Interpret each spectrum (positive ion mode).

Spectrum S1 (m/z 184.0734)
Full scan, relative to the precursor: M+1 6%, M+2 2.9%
124.9998 / 100 (C2H6O4P+ (loss of C3H9N)); 127.0327 / 5; 166.0645 / 9; 184.0752 / 10 (C5H15NO4P+ (precursor))
Identity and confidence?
Composition C5H15NO4P+; not identified further. Possibly formed in the source. Retention time: 649 s. Collision energy 15.

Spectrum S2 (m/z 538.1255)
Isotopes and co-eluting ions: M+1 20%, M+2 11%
109.0762 / 5 (C6H9N2+); 155.0816 / 8 (C7H11N2O2+); 185.0381 / 33; 199.0714 / 7 (C8H11N2O4+); 231.0437 / 100; 232.0467 / 9; 265.0310 / 7
Identity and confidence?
Ion C18H28N5O10S2+, likely [M+H]+ of C18H27N5O10S2; structure open. Retention time: 752 s. Collision energy 15.

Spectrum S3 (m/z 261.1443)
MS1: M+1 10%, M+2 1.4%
100.0759 / 4 (C5H10NO+); 215.1392 / 100 (C10H19N2O3+ (loss of CH2O2)); 216.1422 / 9; 261.1443 / 36 (C11H21N2O5+ (precursor))
What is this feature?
Ion C11H21N2O5+, likely [M+H]+ of C11H20N2O5; structure open. Retention time: 665 s. Collision energy 15.

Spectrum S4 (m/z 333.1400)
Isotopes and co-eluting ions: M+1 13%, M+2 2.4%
112.0760 / 18 (C6H10NO+); 112.0869 / 15 (C5H10N3+); 113.0712 / 33 (C5H9N2O+); 114.0549 / 28 (C5H8NO2+); 115.0868 / 100 (C5H11N2O+); 116.0709 / 52 (C5H10NO2+); 157.0970 / 34 (C7H13N2O2+); 158.0814 / 89 (C7H12NO3+); 158.0926 / 22 (C6H12N3O2+); 159.0769 / 41 (C6H11N2O3+); 164.0821 / 23 (C8H10N3O+); 176.0666 / 11 (C5H10N3O4+); 210.0878 / 21 (C9H12N3O3+); 228.0971 / 12 (C9H14N3O4+); 246.1085 / 10 (C9H16N3O5+ (loss of C3H5NO2)); 291.1296 / 15 (C10H19N4O6+ (loss of C2H2O)); 315.1288 / 10 (C12H19N4O6+ (loss of H2O)); 333.1400 / 67 (C12H21N4O7+ (precursor))
Which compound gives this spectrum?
Ion C12H21N4O7+, likely [M+H]+ of C12H20N4O7; structure open. Class: Carboxylic acids and derivatives. Retention time: 654 s. Collision energy 15.
Chance of each structure for C12H20N4O7 [M+H]+: 22% CC(=O)NC(CCCNC(=N)NC(CC(=O)O)C(=O)O)C(=O)O (in silico) | 78% none of these

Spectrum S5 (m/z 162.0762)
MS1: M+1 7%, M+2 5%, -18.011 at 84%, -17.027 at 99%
102.0913 / 86; 103.0401 / 100 (C4H7O3+ (loss of C2H5NO)); 103.0826 / 23; 118.0505 / 27 (C4H8NO3+ (loss of C2H4O)); 126.0517 / 25; 137.0359 / 44; 145.0479 / 33
Best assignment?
Composition C6H12NO4+; not identified further. Retention time: 660 s. Collision energy 15.

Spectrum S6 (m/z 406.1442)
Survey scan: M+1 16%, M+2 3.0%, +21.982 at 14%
102.0549 / 40 (C4H8NO2+); 122.0601 / 24 (C7H8NO+); 130.0502 / 100 (C5H8NO3+); 148.0608 / 52 (C5H10NO4+); 149.0698 / 11; 150.0555 / 9 (C8H8NO2+); 150.0654 / 10; 168.0654 / 92 (C8H10NO3+); 169.0688 / 9; 195.0766 / 21 (C9H11N2O3+); 196.0203 / 9 (C3H6N3O7+); 196.0608 / 17 (C9H10NO4+); 196.0717 / 10 (C8H10N3O3+); 214.0706 / 16 (C9H12NO5+); 241.0820 / 21 (C10H13N2O5+); 242.0676 / 15 (C10H12NO6+); 259.0924 / 10 (C10H15N2O6+); 260.0762 / 23 (C10H14NO7+)
Best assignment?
Ion C15H24N3O10+, likely [M+H]+ of C15H23N3O10; structure open. Retention time: 725 s. Collision energy 15.
Chance of each structure for C15H23N3O10 [M+H]+: 44% H-gamma-Glu-gamma-Glu-Glu-OH, NC(CCC(=O)NC(CCC(=O)NC(CCC(=O)O)C(=O)O)C(=O)O)C(=O)O | 3% H-Glu-Glu-Glu-OH, NC(CCC(=O)O)C(=O)NC(CCC(=O)O)C(=O)NC(CCC(=O)O)C(=O)O | 53% none of these

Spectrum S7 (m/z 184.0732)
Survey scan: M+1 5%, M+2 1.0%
104.1077 / 9 (C5H14NO+ (loss of HPO3)); 125.0000 / 100 (C2H6O4P+ (loss of C3H9N)); 166.0623 / 11 (C5H13NO3P+ (loss of H2O)); 184.0736 / 14 (C5H15NO4P+ (precursor))
Best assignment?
Composition C5H15NO4P+; not identified further. Retention time: 772 s. Collision energy 15.

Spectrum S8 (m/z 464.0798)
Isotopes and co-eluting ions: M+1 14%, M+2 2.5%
136.0621 / 16 (C5H6N5+ protonated adenine); 148.0620 / 8 (C6H6N5+); 162.0778 / 46 (C7H8N5+); 188.0568 / 12; 192.0517 / 19; 206.0670 / 5; 234.0620 / 11; 252.0727 / 100; 253.0755 / 9
Which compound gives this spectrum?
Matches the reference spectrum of 2-[[9-[(2S,3S,4R,5R)-3,4-dihydroxy-5-(phosphonooxymethyl)oxolan-2-yl]purin-6-yl]amino]butanedioic acid. Formula C14H18N5O11P, ion [M+H]+, structure O=C(O)CC(Nc1ncnc2c1ncn2C1OC(COP(=O)(O)O)C(O)C1O)C(=O)O. Retention time: 730 s. Collision energy 15.

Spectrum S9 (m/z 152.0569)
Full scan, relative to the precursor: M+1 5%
107.0350 / 5 (C4H3N4+ (loss of CH3NO)); 110.0349 / 26 (C4H4N3O+ (loss of CH2N2)); 135.0304 / 100 (C5H3N4O+ (loss of NH3)); 152.0574 / 24 (C5H6N5O+ (precursor))
Best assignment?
Composition C5H6N5O+; not identified further. Retention time: 721 s. Collision energy 15.

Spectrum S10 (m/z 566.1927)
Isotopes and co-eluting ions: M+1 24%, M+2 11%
130.0501 / 10 (C5H8NO3+); 131.0451 / 17 (C4H7N2O3+); 142.0869 / 20 (C7H12NO2+); 177.0327 / 31; 184.0971 / 11; 231.0423 / 19; 259.1105 / 9; 261.1258 / 8; 288.0652 / 11; 293.0985 / 55; 294.1025 / 7; 419.1387 / 8; 434.1303 / 10; 437.1507 / 100; 438.1531 / 21; 439.1491 / 8; 548.1832 / 12 (C27H24F2N7O4+ (loss of H2O)); 566.1952 / 51 (C27H26F2N7O5+ (precursor))
Annotation?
Formula only (level 4): ion C27H26F2N7O5+; adduct uncertain. Retention time: 718 s. Collision energy 15.

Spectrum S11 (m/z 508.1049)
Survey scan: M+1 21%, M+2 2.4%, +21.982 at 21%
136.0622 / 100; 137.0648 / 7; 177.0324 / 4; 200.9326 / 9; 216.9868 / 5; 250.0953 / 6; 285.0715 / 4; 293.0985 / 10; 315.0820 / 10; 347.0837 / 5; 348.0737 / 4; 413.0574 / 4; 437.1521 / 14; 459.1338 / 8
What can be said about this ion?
Unknown. Retention time: 692 s. Collision energy 15.

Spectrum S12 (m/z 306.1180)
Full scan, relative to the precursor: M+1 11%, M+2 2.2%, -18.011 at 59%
108.0445 / 22 (C6H6NO+); 110.0610 / 24 (C6H8NO+); 112.0393 / 31 (C5H6NO2+); 122.0594 / 19 (C7H8NO+); 126.0543 / 36 (C6H8NO2+); 130.0501 / 17 (C5H8NO3+); 134.0603 / 26 (C8H8NO+); 138.0553 / 34 (C7H8NO2+); 150.0544 / 22 (C8H8NO2+); 156.0660 / 33 (C7H10NO3+); 162.0549 / 20 (C9H8NO2+); 174.0764 / 24 (C7H12NO4+); 196.9583 / 16; 210.0758 / 22 (C10H12NO4+ (loss of C2H8O4)); 240.0865 / 100 (C11H14NO5+ (loss of CH6O3)); 241.0902 / 22; 288.1068 / 46 (C12H18NO7+ (loss of H2O)); 288.1142 / 17
What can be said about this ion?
Composition C12H20NO8+; not identified further. Retention time: 712 s. Collision energy 15.
Chance of each structure for C12H23NO10 [M+H-2H2O]+: 11% O=C(CNC1C(O)OC(CO)C(O)C1O)C(O)C(O)C(O)CO | 89% none of these

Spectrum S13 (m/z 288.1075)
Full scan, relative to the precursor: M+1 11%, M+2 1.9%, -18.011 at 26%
108.0442 / 33 (C6H6NO+); 109.0528 / 14 (C6H7NO+•); 110.0587 / 10; 111.0434 / 13 (C6H7O2+); 112.0394 / 9 (C5H6NO2+); 122.0604 / 10 (C7H8NO+); 126.0550 / 100 (C6H8NO2+); 130.0506 / 8 (C5H8NO3+); 134.0621 / 10; 138.0552 / 11 (C7H8NO2+); 146.0576 / 6; 153.0662 / 7; 198.0750 / 8 (C9H12NO4+ (loss of C3H6O3)); 208.0592 / 7 (C10H10NO4+ (loss of C2H8O3)); 228.0845 / 7; 240.0855 / 8 (C11H14NO5+ (loss of CH4O2)); 270.0958 / 9 (C12H16NO6+ (loss of H2O)); 270.1010 / 6
What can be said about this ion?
Composition C12H18NO7+; not identified further. Retention time: 713 s. Collision energy 15.

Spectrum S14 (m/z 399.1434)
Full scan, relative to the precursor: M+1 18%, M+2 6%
102.0554 / 7 (C4H8NO2+); 119.0355 / 4 (C5H3N4+); 136.0620 / 100 (C5H6N5+); 137.0651 / 7; 250.0938 / 57 (C10H12N5O3+); 251.0968 / 7
Best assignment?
Composition C15H23N6O5S+; not identified further. Retention time: 786 s. Collision energy 15.

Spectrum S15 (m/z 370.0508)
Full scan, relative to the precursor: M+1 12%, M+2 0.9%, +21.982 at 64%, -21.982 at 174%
119.0100 / 7; 119.0356 / 8; 120.9662 / 19; 136.0619 / 100 (C5H6N5+); 158.0437 / 73; 159.0452 / 4; 234.9982 / 8; 241.1548 / 5; 250.0932 / 57; 251.0965 / 6; 272.0751 / 12 (C10H11N5NaO3+ (loss of H3PO4)); 370.0482 / 7
What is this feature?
C10H14N5O7P, [M+Na]+: adenosine 5'-monophosphate or an isomer (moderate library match). Nc1ncnc2c1ncn2C1OC(COP(=O)(O)O)C(O)C1O. Retention time: 669 s. Collision energy 15.

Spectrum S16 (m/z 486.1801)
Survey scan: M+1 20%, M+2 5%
109.0272 / 15; 126.0559 / 42 (C6H8NO2+); 127.0401 / 19 (C6H7O3+); 130.0502 / 33 (C5H8NO3+); 131.0457 / 26; 144.0659 / 100 (C6H10NO3+); 162.0760 / 75 (C6H12NO4+); 177.0327 / 29; 184.0728 / 15 (C9H12O4+•); 185.0376 / 24; 231.0432 / 34; 233.0399 / 23; 237.0180 / 16; 240.0867 / 16 (C11H14NO5+); 288.1071 / 24 (C12H18NO7+); 306.1204 / 37 (C12H20NO8+); 324.1258 / 34; 357.0722 / 24
Which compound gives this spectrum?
Composition C18H32NO14+; not identified further. Retention time: 756 s. Collision energy 15.

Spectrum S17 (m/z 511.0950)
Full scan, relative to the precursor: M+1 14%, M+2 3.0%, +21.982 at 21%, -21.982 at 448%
112.0504 / 5 (C4H6N3O+); 134.0327 / 17 (C4H5N3NaO+); 136.0616 / 32; 137.0656 / 5; 146.9816 / 44 (C2H5NaO4P+); 206.0553 / 15; 226.0823 / 10 (C9H12N3O4+); 226.9483 / 100; 268.0110 / 11; 286.0206 / 8; 322.9675 / 5; 328.0298 / 13; 340.9801 / 5 (C7H12NaO10P2+); 382.0428 / 7; 452.0152 / 9; 452.0237 / 10 (C11H17N3NaO11P2+ (loss of C3H9N)); 453.0249 / 4; 511.0960 / 16 (C14H26N4NaO11P2+ (precursor))
What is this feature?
C14H26N4O11P2, [M+Na]+: Citicoline or an isomer (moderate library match). C[N+](C)(C)CCOP(=O)([O-])OP(=O)(O)OCC1OC(n2ccc(N)nc2=O)C(O)C1O. Retention time: 713 s. Collision energy 15.

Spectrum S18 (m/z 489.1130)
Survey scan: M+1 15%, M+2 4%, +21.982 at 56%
125.0002 / 6 (C2H6O4P+); 184.0737 / 100 (C5H15NO4P+ phosphocholine head group); 185.0767 / 5; 264.0395 / 33; 360.0598 / 6
Best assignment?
[M+H]+, C14H26N4O11P2, O=c1nc(N)ccn1C1OC(COP(=O)(O)OP(=O)([O-])OCC[N+](C)(C)C)C(O)C1O, Citicoline [level 2]. Retention time: 710 s. Collision energy 15.

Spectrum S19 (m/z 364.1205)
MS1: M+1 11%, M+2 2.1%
124.0372 / 6 (C4H7NNaO2+); 143.0316 / 100 (C4H8NaO4+); 144.0357 / 5; 244.0793 / 47 (C8H15NNaO6+); 305.0833 / 18 (C10H18NaO9+ (loss of C2H5NO)); 364.1205 / 29 (C12H23NNaO10+ (precursor))
Annotation?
Ion C12H23NNaO10+, likely [M+Na]+ of C12H23NO10; structure open. Retention time: 700 s. Collision energy 15.

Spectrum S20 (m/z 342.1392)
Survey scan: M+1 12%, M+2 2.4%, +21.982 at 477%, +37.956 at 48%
108.0444 / 13 (C6H6NO+); 109.0290 / 20 (C6H5O2+); 110.0598 / 13 (C6H8NO+); 115.0387 / 15 (C5H7O3+); 122.0601 / 14 (C7H8NO+); 126.0554 / 40 (C6H8NO2+); 127.0392 / 31 (C6H7O3+); 138.0552 / 23 (C7H8NO2+); 144.0657 / 67 (C6H10NO3+); 156.0658 / 26 (C7H10NO3+); 162.0762 / 63 (C6H12NO4+); 174.0761 / 23 (C7H12NO4+); 186.0762 / 26 (C8H12NO4+); 204.0869 / 20 (C8H14NO5+); 240.0867 / 87 (C11H14NO5+); 288.1076 / 74 (C12H18NO7+ (loss of 3 H2O)); 306.1184 / 100 (C12H20NO8+ (loss of 2 H2O)); 307.1212 / 16
Annotation?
Ion C12H24NO10+, likely [M+H]+ of C12H23NO10; structure open. Retention time: 710 s. Collision energy 15.
Chance of each structure for C12H23NO10 [M+H]+: 10% O=C(CNC1C(O)OC(CO)C(O)C1O)C(O)C(O)C(O)CO | 6% O=CC(NCC(=O)C(O)C(O)C(O)CO)C(O)C(O)C(O)CO (in silico) | 84% none of these

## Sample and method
Acquired on: Waters SYNAPT G2-S
